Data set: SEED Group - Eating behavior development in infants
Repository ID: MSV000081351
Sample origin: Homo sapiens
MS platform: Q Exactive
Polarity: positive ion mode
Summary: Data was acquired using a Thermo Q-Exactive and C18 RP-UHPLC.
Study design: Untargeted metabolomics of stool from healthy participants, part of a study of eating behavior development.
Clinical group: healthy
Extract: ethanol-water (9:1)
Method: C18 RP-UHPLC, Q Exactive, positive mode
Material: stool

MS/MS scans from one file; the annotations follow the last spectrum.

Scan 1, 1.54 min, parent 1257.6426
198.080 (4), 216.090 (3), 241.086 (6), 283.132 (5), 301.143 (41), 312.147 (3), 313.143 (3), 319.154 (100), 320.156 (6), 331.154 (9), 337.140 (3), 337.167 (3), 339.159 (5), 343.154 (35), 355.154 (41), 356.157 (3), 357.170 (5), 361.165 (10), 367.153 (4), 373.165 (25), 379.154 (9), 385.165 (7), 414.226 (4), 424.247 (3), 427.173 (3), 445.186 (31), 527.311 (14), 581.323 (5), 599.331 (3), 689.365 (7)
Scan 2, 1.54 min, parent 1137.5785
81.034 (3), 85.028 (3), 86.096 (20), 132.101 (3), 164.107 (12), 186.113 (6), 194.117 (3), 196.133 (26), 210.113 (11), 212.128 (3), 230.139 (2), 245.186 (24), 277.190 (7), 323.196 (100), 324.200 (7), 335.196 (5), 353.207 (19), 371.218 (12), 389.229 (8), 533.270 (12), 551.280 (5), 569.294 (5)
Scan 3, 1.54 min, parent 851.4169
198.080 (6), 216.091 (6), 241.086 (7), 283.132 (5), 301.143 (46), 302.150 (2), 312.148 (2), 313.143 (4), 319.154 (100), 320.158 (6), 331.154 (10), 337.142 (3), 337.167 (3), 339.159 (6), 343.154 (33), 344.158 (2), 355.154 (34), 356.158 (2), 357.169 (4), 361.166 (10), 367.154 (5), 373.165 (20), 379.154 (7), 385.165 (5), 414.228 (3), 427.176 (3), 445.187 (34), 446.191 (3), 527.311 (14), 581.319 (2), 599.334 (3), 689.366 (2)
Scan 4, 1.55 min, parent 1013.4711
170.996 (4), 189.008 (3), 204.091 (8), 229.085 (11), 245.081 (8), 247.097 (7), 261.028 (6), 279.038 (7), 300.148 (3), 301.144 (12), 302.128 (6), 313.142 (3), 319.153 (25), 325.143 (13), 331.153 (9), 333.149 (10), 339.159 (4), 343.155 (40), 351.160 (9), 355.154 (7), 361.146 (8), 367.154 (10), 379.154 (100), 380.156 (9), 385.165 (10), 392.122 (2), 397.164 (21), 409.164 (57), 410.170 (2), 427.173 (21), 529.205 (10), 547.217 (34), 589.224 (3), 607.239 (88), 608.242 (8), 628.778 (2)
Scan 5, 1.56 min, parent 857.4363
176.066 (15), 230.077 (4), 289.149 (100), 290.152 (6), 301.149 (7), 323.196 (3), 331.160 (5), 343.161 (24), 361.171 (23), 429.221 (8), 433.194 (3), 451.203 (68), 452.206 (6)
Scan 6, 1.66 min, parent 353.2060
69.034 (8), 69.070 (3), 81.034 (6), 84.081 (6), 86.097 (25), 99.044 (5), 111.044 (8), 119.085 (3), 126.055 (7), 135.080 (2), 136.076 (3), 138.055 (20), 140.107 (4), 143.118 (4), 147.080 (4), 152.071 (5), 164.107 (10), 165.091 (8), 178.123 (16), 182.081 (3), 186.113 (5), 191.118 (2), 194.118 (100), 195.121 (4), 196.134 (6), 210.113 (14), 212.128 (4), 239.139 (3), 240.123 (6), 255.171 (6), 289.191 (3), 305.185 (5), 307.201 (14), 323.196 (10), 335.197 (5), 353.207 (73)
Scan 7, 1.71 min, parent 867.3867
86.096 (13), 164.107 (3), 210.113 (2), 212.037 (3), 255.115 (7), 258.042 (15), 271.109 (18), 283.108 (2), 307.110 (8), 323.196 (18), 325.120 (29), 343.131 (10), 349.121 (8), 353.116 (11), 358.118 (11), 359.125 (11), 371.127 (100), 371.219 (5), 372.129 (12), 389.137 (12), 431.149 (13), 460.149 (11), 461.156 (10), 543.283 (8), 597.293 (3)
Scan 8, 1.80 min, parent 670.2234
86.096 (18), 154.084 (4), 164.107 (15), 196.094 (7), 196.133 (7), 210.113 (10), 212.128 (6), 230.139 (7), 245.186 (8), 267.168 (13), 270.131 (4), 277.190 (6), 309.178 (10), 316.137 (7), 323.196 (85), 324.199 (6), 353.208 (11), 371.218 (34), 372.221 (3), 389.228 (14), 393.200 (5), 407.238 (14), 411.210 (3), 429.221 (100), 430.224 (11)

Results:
1 (1257.6426): Unknown.
2 (1137.5785): Not annotated.
3 (851.4169): No confident match or formula.
4 (1013.4711): No annotation.
5 (857.4363): Unassigned.
6 (353.2060): Likely formula C18H28N2O5 ([M+H]+, ion C18H29N2O5+). Estimated probability 0.70.
7 (867.3867): Not annotated.
8 (670.2234): No annotation.
